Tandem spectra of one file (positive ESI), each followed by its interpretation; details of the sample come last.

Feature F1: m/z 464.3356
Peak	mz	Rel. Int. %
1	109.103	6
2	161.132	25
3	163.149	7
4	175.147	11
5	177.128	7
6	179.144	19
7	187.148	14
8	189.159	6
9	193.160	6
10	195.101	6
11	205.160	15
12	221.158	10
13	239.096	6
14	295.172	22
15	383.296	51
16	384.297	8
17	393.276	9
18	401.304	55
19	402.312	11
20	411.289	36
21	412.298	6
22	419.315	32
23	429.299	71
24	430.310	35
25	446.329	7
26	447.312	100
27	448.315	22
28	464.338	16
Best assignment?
Likely formula C27H42O5 ([M+NH4]+, ion C27H46NO5+). Confidence 0.91. Retention 226 s.
Peaks: 109.103 = C8H13+ | 177.128 = C12H17O+ | 179.144 = C12H19O+ | 187.148 = C14H19+ | 193.160 = C13H21O+ | 195.101 = C11H15O3+ | 205.160 = C14H21O+ | 383.296 = C26H39O2+ (CH7NO3 lost) | 393.276 = C27H37O2+ (H9NO3 lost) | 401.304 = C26H41O3+ (CH5NO2 lost) | 411.289 = C27H39O3+ (2 H2O + NH3 lost) | 419.315 = C26H43O4+ (CH3NO lost) | 429.299 = C27H41O4+ (H2O + NH3 lost) | 446.329 = C27H44NO4+ (H2O lost) | 447.312 = C27H43O5+ (NH3 lost) | 464.338 = precursor

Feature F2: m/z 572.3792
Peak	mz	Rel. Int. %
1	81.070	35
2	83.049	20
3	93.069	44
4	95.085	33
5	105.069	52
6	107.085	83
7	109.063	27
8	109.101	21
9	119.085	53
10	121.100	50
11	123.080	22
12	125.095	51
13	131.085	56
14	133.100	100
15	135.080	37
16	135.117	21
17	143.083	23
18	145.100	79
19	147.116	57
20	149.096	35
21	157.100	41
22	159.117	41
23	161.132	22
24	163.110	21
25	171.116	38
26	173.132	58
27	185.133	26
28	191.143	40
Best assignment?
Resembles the [M+NH4]+ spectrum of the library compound (C=C1C(OC2OC(CO)C(O)C(O)C2O)CC2C(C)(C)C(O)CCC2(C)C1CCC(C)=CCO, m/z 502.3374); the precursor differs by +C4H6O. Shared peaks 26, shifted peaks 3. Ion C30H54NO9+, neutral C30H50O9. The scaffold is a hypothesis. Retention 230 s.
Peaks: 81.070 = C6H9+ | 93.069 = C7H9+ | 95.085 = C7H11+ | 105.069 = C8H9+ | 107.085 = C8H11+ | 109.063 = C7H9O+ | 109.101 = C8H13+ | 119.085 = C9H11+ | 125.095 = C8H13O+ | 131.085 = C10H11+ | 145.100 = C11H13+ | 149.096 = C10H13O+ | 157.100 = C12H13+ | 163.110 = C11H15O+ | 171.116 = C13H15+ | 173.132 = C13H17+ | 185.133 = C14H17+ | 191.143 = C13H19O+

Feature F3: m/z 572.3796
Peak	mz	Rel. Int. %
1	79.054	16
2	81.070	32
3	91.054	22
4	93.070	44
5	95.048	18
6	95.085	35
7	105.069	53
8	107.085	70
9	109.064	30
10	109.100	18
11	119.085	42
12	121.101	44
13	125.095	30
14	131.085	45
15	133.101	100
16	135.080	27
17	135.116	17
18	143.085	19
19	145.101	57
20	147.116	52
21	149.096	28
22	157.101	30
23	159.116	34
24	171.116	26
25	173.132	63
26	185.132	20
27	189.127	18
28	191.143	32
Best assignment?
Level 3: related to the [M+NH4]+ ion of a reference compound, C=C1C(OC2OC(CO)C(O)C(O)C2O)CC2C(C)(C)C(O)CCC2(C)C1CCC(C)=CCO, with +C4H6O (+70.0419 Da). 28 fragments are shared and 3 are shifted. So [M+NH4]+ of C30H50O9. The link is tentative. Retention 235 s.
Peaks: 79.054 = C6H7+ | 81.070 = C6H9+ | 91.054 = C7H7+ | 93.070 = C7H9+ | 95.085 = C7H11+ | 105.069 = C8H9+ | 107.085 = C8H11+ | 109.064 = C7H9O+ | 109.100 = C8H13+ | 119.085 = C9H11+ | 125.095 = C8H13O+ | 131.085 = C10H11+ | 143.085 = C11H11+ | 145.101 = C11H13+ | 149.096 = C10H13O+ | 157.101 = C12H13+ | 171.116 = C13H15+ | 173.132 = C13H17+ | 185.132 = C14H17+ | 189.127 = C13H17O+ | 191.143 = C13H19O+

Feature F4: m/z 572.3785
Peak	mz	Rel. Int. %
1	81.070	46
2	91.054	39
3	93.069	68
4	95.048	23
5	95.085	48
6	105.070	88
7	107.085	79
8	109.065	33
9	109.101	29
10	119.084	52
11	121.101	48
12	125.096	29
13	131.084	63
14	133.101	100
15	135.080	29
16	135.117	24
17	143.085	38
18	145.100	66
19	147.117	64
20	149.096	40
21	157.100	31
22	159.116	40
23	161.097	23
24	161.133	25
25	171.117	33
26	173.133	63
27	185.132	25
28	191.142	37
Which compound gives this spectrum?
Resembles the [M+NH4]+ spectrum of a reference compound (C=C1C(OC2OC(CO)C(O)C(O)C2O)CC2C(C)(C)C(O)CCC2(C)C1CCC(C)=CCO, m/z 502.3374); the precursor differs by +C4H6O. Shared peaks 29, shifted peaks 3. Ion C30H54NO9+, neutral C30H50O9. The link is tentative. Retention 250 s.
Peaks: 81.070 = C6H9+ | 91.054 = C7H7+ | 93.069 = C7H9+ | 95.085 = C7H11+ | 105.070 = C8H9+ | 107.085 = C8H11+ | 109.065 = C7H9O+ | 109.101 = C8H13+ | 119.084 = C9H11+ | 125.096 = C8H13O+ | 131.084 = C10H11+ | 143.085 = C11H11+ | 145.100 = C11H13+ | 149.096 = C10H13O+ | 157.100 = C12H13+ | 161.097 = C11H13O+ | 171.117 = C13H15+ | 173.133 = C13H17+ | 185.132 = C14H17+ | 191.142 = C13H19O+

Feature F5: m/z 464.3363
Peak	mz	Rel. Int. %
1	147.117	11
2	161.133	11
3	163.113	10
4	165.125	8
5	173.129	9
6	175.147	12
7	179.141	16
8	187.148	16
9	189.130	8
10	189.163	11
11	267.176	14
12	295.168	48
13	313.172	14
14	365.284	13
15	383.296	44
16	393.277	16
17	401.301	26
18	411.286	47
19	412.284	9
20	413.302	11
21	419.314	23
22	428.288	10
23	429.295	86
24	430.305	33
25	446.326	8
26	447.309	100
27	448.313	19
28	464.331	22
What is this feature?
The ion is C27H46NO5+. Confidence 0.99. Retention 241 s.
Peaks: 163.113 = C11H15O+ | 179.141 = C12H19O+ | 187.148 = C14H19+ | 189.163 = C14H21+ | 365.284 = C26H37O+ (CH9NO4 lost) | 383.296 = C26H39O2+ (CH7NO3 lost) | 393.277 = C27H37O2+ (H9NO3 lost) | 401.301 = C26H41O3+ (CH5NO2 lost) | 411.286 = C27H39O3+ (2 H2O + NH3 lost) | 412.284 = C26H38NO3+ (CH8O2 lost) | 419.314 = C26H43O4+ (CH3NO lost) | 429.295 = C27H41O4+ (H2O + NH3 lost) | 446.326 = C27H44NO4+ (H2O lost) | 447.309 = C27H43O5+ (NH3 lost) | 464.331 = precursor

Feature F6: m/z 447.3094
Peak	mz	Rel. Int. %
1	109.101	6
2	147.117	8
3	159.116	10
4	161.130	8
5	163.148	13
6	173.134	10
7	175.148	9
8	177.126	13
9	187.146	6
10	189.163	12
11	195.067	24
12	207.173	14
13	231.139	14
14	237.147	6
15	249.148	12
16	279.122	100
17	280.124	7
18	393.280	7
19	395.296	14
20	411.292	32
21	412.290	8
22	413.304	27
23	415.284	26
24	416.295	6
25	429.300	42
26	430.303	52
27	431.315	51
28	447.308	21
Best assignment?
The ion is C27H43O5+. Another ion of the same compound would help confirm this. Confidence 0.91. Retention 238 s.
Peaks: 109.101 = C8H13+ | 173.134 = C13H17+ | 177.126 = C12H17O+ | 187.146 = C14H19+ | 189.163 = C14H21+ | 195.067 = C10H11O4+ | 207.173 = C14H23O+ | 231.139 = C15H19O2+ | 237.147 = C14H21O3+ | 249.148 = C15H21O3+ (C12H22O2 lost) | 279.122 = C15H19O5+ (C12H24 lost) | 393.280 = C27H37O2+ (3 H2O lost) | 411.292 = C27H39O3+ (2 H2O lost) | 415.284 = C26H39O4+ (CH4O lost) | 429.300 = C27H41O4+ (H2O lost) | 447.308 = precursor

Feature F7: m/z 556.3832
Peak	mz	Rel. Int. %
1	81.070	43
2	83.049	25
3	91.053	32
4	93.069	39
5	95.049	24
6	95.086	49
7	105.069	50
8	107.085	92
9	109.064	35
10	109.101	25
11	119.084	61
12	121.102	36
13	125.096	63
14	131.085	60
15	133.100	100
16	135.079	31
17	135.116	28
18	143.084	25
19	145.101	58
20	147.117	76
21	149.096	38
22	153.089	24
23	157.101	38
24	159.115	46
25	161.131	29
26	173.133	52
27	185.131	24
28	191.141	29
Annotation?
Likely formula C30H50O8 ([M+NH4]+, ion C30H54NO8+). Class: Prenol lipids. Confidence 0.95. Retention 236 s.
Peaks: 81.070 = C6H9+ | 83.049 = C5H7O+ | 91.053 = C7H7+ | 93.069 = C7H9+ | 95.049 = C6H7O+ | 95.086 = C7H11+ | 105.069 = C8H9+ | 107.085 = C8H11+ | 109.064 = C7H9O+ | 109.101 = C8H13+ | 119.084 = C9H11+ | 125.096 = C8H13O+ | 131.085 = C10H11+ | 135.079 = C9H11O+ | 143.084 = C11H11+ | 145.101 = C11H13+ | 149.096 = C10H13O+ | 153.089 = C9H13O2+ | 157.101 = C12H13+ | 173.133 = C13H17+ | 185.131 = C14H17+ | 191.141 = C13H19O+

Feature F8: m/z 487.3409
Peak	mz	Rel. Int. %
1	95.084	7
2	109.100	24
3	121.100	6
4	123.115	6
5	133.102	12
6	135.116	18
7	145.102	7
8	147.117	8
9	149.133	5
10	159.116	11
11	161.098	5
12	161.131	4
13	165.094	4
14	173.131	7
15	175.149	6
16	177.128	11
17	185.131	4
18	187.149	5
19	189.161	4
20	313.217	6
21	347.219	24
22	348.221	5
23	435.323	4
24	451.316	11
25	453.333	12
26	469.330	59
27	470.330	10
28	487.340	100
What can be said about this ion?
The ion is C30H47O5+. Confidence 1.00. Retention 242 s.
Peaks: 95.084 = C7H11+ | 109.100 = C8H13+ | 145.102 = C11H13+ | 173.131 = C13H17+ | 177.128 = C12H17O+ | 185.131 = C14H17+ | 187.149 = C14H19+ | 189.161 = C14H21+ | 313.217 = C21H29O2+ (C9H18O3 lost) | 347.219 = C21H31O4+ (C9H16O lost) | 451.316 = C30H43O3+ (2 H2O lost) | 469.330 = C30H45O4+ (H2O lost) | 487.340 = precursor

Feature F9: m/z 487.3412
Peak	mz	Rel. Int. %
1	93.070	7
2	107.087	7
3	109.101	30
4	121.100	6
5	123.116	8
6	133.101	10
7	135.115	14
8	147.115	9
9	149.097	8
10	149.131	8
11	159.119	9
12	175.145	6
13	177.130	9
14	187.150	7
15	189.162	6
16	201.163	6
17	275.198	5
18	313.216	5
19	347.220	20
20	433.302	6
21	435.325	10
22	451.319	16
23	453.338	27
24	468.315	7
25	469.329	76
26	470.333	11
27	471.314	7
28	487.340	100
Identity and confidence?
The ion is C30H47O5+. Confidence 1.00. Retention 227 s.
Peaks: 93.070 = C7H9+ | 107.087 = C8H11+ | 109.101 = C8H13+ | 149.097 = C10H13O+ | 187.150 = C14H19+ | 189.162 = C14H21+ | 201.163 = C15H21+ | 275.198 = C18H27O2+ | 313.216 = C21H29O2+ (C9H18O3 lost) | 347.220 = C21H31O4+ (C9H16O lost) | 451.319 = C30H43O3+ (2 H2O lost) | 469.329 = C30H45O4+ (H2O lost) | 471.314 = C29H43O5+ (CH4 lost) | 487.340 = precursor

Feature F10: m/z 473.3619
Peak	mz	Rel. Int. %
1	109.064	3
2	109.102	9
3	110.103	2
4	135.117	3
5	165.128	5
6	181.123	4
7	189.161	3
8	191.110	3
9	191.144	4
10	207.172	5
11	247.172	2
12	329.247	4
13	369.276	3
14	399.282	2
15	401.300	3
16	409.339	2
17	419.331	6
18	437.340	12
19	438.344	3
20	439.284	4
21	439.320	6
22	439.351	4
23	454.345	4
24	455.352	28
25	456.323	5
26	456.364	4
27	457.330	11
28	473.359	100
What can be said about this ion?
The ion is C30H49O4+. Confidence 0.97. Retention 223 s.
Peaks: 109.064 = C7H9O+ | 109.102 = C8H13+ | 165.128 = C11H17O+ | 181.123 = C11H17O2+ | 189.161 = C14H21+ | 191.144 = C13H19O+ | 207.172 = C14H23O+ | 329.247 = C22H33O2+ (C8H16O2 lost) | 369.276 = C25H37O2+ (C5H12O2 lost) | 401.300 = C26H41O3+ (C4H8O lost) | 419.331 = C30H43O+ (3 H2O lost) | 437.340 = C30H45O2+ (2 H2O lost) | 439.320 = C29H43O3+ (CH6O lost) | 455.352 = C30H47O3+ (H2O lost) | 457.330 = C29H45O4+ (CH4 lost) | 473.359 = precursor

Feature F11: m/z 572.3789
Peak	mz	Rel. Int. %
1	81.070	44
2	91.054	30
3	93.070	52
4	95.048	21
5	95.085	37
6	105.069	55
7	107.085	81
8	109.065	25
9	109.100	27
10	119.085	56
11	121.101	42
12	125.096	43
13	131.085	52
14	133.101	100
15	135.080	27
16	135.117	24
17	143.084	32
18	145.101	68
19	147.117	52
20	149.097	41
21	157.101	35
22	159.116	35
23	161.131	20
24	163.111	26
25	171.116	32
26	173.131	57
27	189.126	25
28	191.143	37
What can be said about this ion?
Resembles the [M+NH4]+ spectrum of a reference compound (C=C1C(OC2OC(CO)C(O)C(O)C2O)CC2C(C)(C)C(O)CCC2(C)C1CCC(C)=CCO, m/z 502.3374); the precursor differs by +C4H6O. 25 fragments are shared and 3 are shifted. Formula C30H50O9, [M+NH4]+. The formula is firmer than the structure. Retention 228 s.
Peaks: 81.070 = C6H9+ | 91.054 = C7H7+ | 93.070 = C7H9+ | 95.085 = C7H11+ | 105.069 = C8H9+ | 107.085 = C8H11+ | 109.065 = C7H9O+ | 109.100 = C8H13+ | 119.085 = C9H11+ | 125.096 = C8H13O+ | 131.085 = C10H11+ | 143.084 = C11H11+ | 145.101 = C11H13+ | 149.097 = C10H13O+ | 157.101 = C12H13+ | 163.111 = C11H15O+ | 171.116 = C13H15+ | 173.131 = C13H17+ | 189.126 = C13H17O+ | 191.143 = C13H19O+

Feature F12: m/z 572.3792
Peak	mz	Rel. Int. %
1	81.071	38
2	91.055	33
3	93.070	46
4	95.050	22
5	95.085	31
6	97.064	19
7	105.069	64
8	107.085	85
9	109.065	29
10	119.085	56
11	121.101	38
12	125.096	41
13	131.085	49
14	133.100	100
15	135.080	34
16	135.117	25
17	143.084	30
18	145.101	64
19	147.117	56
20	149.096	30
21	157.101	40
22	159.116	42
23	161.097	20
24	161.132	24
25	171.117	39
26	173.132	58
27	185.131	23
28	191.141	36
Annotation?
Level 3: related to the [M+NH4]+ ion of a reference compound, C=C1C(OC2OC(CO)C(O)C(O)C2O)CC2C(C)(C)C(O)CCC2(C)C1CCC(C)=CCO, with +C4H6O (+70.0419 Da). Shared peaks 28, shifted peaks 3. Ion C30H54NO9+, neutral C30H50O9. The scaffold is a hypothesis. Retention 246 s.
Peaks: 81.071 = C6H9+ | 91.055 = C7H7+ | 93.070 = C7H9+ | 95.085 = C7H11+ | 105.069 = C8H9+ | 107.085 = C8H11+ | 109.065 = C7H9O+ | 119.085 = C9H11+ | 125.096 = C8H13O+ | 131.085 = C10H11+ | 143.084 = C11H11+ | 145.101 = C11H13+ | 149.096 = C10H13O+ | 157.101 = C12H13+ | 161.097 = C11H13O+ | 171.117 = C13H15+ | 173.132 = C13H17+ | 185.131 = C14H17+ | 191.141 = C13H19O+

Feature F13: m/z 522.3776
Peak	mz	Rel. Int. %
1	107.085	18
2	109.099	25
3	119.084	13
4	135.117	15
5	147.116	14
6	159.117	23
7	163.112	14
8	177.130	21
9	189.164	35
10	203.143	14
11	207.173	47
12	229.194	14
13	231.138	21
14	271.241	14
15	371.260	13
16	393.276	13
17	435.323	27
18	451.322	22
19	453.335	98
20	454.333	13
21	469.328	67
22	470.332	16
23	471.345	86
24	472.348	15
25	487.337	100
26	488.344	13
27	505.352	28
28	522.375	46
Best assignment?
Likely formula C30H48O6 ([M+NH4]+, ion C30H52NO6+). Confidence 0.96. Retention 229 s.
Peaks: 107.085 = C8H11+ | 119.084 = C9H11+ | 163.112 = C11H15O+ | 189.164 = C14H21+ | 203.143 = C14H19O+ | 207.173 = C14H23O+ | 229.194 = C17H25+ | 231.138 = C15H19O2+ | 271.241 = C20H31+ | 393.276 = C27H37O2+ (C3H15NO4 lost) | 451.322 = C30H43O3+ (H9NO3 lost) | 454.333 = C29H44NO3+ (CH8O3 lost) | 469.328 = C30H45O4+ (2 H2O + NH3 lost) | 487.337 = C30H47O5+ (H2O + NH3 lost) | 505.352 = C30H49O6+ (NH3 lost) | 522.375 = precursor

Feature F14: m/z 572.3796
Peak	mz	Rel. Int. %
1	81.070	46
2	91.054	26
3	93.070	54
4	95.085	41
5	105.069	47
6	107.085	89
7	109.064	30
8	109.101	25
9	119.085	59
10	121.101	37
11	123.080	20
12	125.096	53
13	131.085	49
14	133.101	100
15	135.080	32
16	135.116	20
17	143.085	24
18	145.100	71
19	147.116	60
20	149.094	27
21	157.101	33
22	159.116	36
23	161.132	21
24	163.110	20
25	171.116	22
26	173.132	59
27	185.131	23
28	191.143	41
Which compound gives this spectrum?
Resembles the [M+NH4]+ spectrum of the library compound (C=C1C(OC2OC(CO)C(O)C(O)C2O)CC2C(C)(C)C(O)CCC2(C)C1CCC(C)=CCO, m/z 502.3374); the precursor differs by +C4H6O. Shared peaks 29, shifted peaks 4. Likely C30H50O9, observed as [M+NH4]+. The formula is firmer than the structure. Retention 242 s.
Peaks: 81.070 = C6H9+ | 91.054 = C7H7+ | 93.070 = C7H9+ | 95.085 = C7H11+ | 105.069 = C8H9+ | 107.085 = C8H11+ | 109.064 = C7H9O+ | 109.101 = C8H13+ | 119.085 = C9H11+ | 125.096 = C8H13O+ | 131.085 = C10H11+ | 143.085 = C11H11+ | 145.100 = C11H13+ | 149.094 = C10H13O+ | 157.101 = C12H13+ | 163.110 = C11H15O+ | 171.116 = C13H15+ | 173.132 = C13H17+ | 185.131 = C14H17+ | 191.143 = C13H19O+

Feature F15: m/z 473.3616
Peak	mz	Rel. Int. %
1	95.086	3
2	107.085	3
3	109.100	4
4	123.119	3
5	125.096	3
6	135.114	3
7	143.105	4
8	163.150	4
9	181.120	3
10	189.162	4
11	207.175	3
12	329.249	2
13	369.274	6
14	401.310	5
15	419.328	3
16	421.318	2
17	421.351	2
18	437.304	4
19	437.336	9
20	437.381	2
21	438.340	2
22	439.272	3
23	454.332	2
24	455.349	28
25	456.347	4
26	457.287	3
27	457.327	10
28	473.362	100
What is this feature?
The ion is C30H49O4+. Confidence 0.96. Retention 237 s.
Peaks: 95.086 = C7H11+ | 107.085 = C8H11+ | 109.100 = C8H13+ | 125.096 = C8H13O+ | 143.105 = C8H15O2+ | 181.120 = C11H17O2+ | 189.162 = C14H21+ | 207.175 = C14H23O+ | 329.249 = C22H33O2+ (C8H16O2 lost) | 369.274 = C25H37O2+ (C5H12O2 lost) | 419.328 = C30H43O+ (3 H2O lost) | 437.336 = C30H45O2+ (2 H2O lost) | 455.349 = C30H47O3+ (H2O lost) | 457.327 = C29H45O4+ (CH4 lost) | 473.362 = precursor

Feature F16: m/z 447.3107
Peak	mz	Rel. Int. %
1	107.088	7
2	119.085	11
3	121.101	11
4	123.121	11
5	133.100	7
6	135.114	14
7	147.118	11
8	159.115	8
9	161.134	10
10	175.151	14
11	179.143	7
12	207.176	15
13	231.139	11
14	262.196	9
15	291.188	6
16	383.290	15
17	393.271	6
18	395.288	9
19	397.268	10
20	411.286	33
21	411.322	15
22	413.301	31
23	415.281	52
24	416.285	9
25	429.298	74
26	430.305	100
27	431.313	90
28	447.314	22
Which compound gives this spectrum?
The ion is C27H43O5+. Confidence 0.97. Retention 224 s.
Peaks: 119.085 = C9H11+ | 179.143 = C12H19O+ | 207.176 = C14H23O+ | 231.139 = C15H19O2+ | 383.290 = C26H39O2+ (CH2O2 + H2O lost) | 411.286 = C27H39O3+ (2 H2O lost) | 415.281 = C26H39O4+ (CH4O lost) | 429.298 = C27H41O4+ (H2O lost) | 447.314 = precursor

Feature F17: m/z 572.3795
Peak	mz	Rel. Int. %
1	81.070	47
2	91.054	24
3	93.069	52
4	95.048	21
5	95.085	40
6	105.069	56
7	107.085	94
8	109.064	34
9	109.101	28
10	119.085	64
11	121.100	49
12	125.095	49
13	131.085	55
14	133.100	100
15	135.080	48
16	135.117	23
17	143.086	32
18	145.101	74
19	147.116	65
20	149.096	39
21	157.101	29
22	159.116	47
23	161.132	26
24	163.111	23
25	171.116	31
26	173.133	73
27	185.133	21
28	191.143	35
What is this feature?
Level 3: related to the [M+NH4]+ ion of a known compound, C=C1C(OC2OC(CO)C(O)C(O)C2O)CC2C(C)(C)C(O)CCC2(C)C1CCC(C)=CCO, with +C4H6O (+70.0419 Da). (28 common, 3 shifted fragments) Ion C30H54NO9+, neutral C30H50O9. Treat the relationship as a lead only. Retention 241 s.
Peaks: 81.070 = C6H9+ | 91.054 = C7H7+ | 93.069 = C7H9+ | 95.085 = C7H11+ | 105.069 = C8H9+ | 107.085 = C8H11+ | 109.064 = C7H9O+ | 109.101 = C8H13+ | 119.085 = C9H11+ | 125.095 = C8H13O+ | 131.085 = C10H11+ | 143.086 = C11H11+ | 145.101 = C11H13+ | 149.096 = C10H13O+ | 157.101 = C12H13+ | 163.111 = C11H15O+ | 171.116 = C13H15+ | 173.133 = C13H17+ | 185.133 = C14H17+ | 191.143 = C13H19O+

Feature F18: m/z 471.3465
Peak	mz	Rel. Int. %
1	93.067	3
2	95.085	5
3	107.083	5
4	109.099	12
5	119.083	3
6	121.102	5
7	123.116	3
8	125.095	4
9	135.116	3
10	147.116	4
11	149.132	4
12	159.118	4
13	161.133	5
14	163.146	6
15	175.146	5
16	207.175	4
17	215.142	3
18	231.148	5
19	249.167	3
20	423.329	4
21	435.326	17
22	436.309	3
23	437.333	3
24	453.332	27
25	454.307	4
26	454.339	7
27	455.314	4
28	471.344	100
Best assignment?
The ion is C30H47O4+. Confidence 0.94. Retention 247 s.
Peaks: 95.085 = C7H11+ | 107.083 = C8H11+ | 109.099 = C8H13+ | 125.095 = C8H13O+ | 207.175 = C14H23O+ | 215.142 = C15H19O+ | 423.329 = C29H43O2+ (CH4O2 lost) | 435.326 = C30H43O2+ (2 H2O lost) | 453.332 = C30H45O3+ (H2O lost) | 455.314 = C29H43O4+ (CH4 lost) | 471.344 = precursor

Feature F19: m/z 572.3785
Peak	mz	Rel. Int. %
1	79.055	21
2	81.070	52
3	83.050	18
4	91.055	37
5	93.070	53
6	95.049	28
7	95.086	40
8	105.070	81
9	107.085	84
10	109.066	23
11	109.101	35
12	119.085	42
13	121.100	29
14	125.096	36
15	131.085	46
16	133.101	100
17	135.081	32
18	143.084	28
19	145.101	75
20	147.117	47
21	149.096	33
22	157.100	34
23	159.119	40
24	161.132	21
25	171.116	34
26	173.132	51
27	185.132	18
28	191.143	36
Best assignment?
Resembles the [M+NH4]+ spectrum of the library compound (C=C1C(OC2OC(CO)C(O)C(O)C2O)CC2C(C)(C)C(O)CCC2(C)C1CCC(C)=CCO, m/z 502.3374); the precursor differs by +C4H6O. (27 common, 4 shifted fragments) So [M+NH4]+ of C30H50O9. The scaffold is a hypothesis. Retention 250 s.
Peaks: 79.055 = C6H7+ | 81.070 = C6H9+ | 91.055 = C7H7+ | 93.070 = C7H9+ | 95.086 = C7H11+ | 105.070 = C8H9+ | 107.085 = C8H11+ | 109.066 = C7H9O+ | 109.101 = C8H13+ | 119.085 = C9H11+ | 125.096 = C8H13O+ | 131.085 = C10H11+ | 143.084 = C11H11+ | 145.101 = C11H13+ | 149.096 = C10H13O+ | 157.100 = C12H13+ | 171.116 = C13H15+ | 173.132 = C13H17+ | 185.132 = C14H17+ | 191.143 = C13H19O+

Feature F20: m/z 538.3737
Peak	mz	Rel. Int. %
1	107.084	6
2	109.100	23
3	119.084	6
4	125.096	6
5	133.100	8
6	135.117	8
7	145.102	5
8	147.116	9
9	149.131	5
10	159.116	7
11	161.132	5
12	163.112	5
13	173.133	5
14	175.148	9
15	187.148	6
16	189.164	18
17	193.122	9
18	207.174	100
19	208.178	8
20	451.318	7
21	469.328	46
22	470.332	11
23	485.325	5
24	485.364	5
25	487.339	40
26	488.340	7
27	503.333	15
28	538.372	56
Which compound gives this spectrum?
Likely formula C30H48O7 ([M+NH4]+, ion C30H52NO7+). Confidence 0.98. Retention 252 s.
Peaks: 107.084 = C8H11+ | 109.100 = C8H13+ | 119.084 = C9H11+ | 125.096 = C8H13O+ | 145.102 = C11H13+ | 163.112 = C11H15O+ | 173.133 = C13H17+ | 187.148 = C14H19+ | 189.164 = C14H21+ | 193.122 = C12H17O2+ | 207.174 = C14H23O+ | 485.325 = C30H45O5+ (2 H2O + NH3 lost) | 503.333 = C30H47O6+ (H2O + NH3 lost) | 538.372 = precursor

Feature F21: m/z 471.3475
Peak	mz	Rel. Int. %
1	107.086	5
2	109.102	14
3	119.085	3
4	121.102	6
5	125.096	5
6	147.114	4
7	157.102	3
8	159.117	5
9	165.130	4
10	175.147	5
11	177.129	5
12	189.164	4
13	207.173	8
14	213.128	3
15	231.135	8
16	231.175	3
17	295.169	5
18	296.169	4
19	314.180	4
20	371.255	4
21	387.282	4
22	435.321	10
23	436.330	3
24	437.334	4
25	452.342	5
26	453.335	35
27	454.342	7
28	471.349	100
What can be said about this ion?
The ion is C30H47O4+. Confidence 0.99. Retention 225 s.
Candidates for C30H46O4 [M+H]+, with the chance of each: CC(=CCCC(CO)C1CCC2(C)C3=C(CCC12C)C1(C)CCC(=O)C(C)(C)C1CC3)C(=O)O 13% | 23-Hydroxymangiferonic acid, CC(=CC(O)CC(C)C1CCC2(C)C3CCC4C(C)(C)C(=O)CCC45CC35CCC12C)C(=O)O 7% | not listed 80%
Peaks: 107.086 = C8H11+ | 109.102 = C8H13+ | 119.085 = C9H11+ | 125.096 = C8H13O+ | 157.102 = C12H13+ | 189.164 = C14H21+ | 207.173 = C14H23O+ | 213.128 = C15H17O+ | 231.135 = C15H19O2+ | 231.175 = C16H23O+ | 371.255 = C24H35O3+ (C6H12O lost) | 435.321 = C30H43O2+ (2 H2O lost) | 453.335 = C30H45O3+ (H2O lost) | 471.349 = precursor

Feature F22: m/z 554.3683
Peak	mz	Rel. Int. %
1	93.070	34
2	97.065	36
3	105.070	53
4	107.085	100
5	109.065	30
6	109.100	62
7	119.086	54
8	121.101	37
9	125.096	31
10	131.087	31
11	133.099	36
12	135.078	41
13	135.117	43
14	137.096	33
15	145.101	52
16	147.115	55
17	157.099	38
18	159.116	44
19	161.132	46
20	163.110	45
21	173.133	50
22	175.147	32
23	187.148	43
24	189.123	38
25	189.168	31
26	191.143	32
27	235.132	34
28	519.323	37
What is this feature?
The ion is C30H52NO8+. Confidence 0.99. Retention 240 s.
Peaks: 93.070 = C7H9+ | 97.065 = C6H9O+ | 105.070 = C8H9+ | 107.085 = C8H11+ | 109.065 = C7H9O+ | 109.100 = C8H13+ | 119.086 = C9H11+ | 125.096 = C8H13O+ | 131.087 = C10H11+ | 137.096 = C9H13O+ | 145.101 = C11H13+ | 163.110 = C11H15O+ | 173.133 = C13H17+ | 187.148 = C14H19+ | 191.143 = C13H19O+ | 235.132 = C14H19O3+

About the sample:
Source given for the study: eudicotyledons
Instrument: Maxis II q-TOF
Preparation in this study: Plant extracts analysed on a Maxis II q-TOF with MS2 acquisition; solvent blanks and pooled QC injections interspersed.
Dataset: Various plant parts
Tags: Euphorbia, LC-MS
